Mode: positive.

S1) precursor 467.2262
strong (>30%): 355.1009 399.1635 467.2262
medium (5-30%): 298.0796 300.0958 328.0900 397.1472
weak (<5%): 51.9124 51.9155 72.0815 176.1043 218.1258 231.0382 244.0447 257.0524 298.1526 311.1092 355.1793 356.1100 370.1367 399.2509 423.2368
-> Unknown. Retention 5.5 min.

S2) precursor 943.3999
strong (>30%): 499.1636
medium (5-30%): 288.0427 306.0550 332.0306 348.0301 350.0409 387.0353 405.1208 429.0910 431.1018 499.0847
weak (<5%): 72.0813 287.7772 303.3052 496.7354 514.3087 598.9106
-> Not annotated. Retention 5.5 min.

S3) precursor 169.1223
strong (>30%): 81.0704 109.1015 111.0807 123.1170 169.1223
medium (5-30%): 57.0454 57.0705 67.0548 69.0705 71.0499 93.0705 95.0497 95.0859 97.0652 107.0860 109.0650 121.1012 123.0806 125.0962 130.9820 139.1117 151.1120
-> Assigned ions: 123.1170 C9H15+, 111.0807 C7H11O+, 109.1015 C8H13+. The ion is C10H17O2+. Retention 5.5 min.

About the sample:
Organism: Desmonostoc sp. PCC 7906
MS platform: Q Exactive HF
Extract: solid-phase extraction of supernatant
Method: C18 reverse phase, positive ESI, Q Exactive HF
Material: culture supernatant (SPE)
Study: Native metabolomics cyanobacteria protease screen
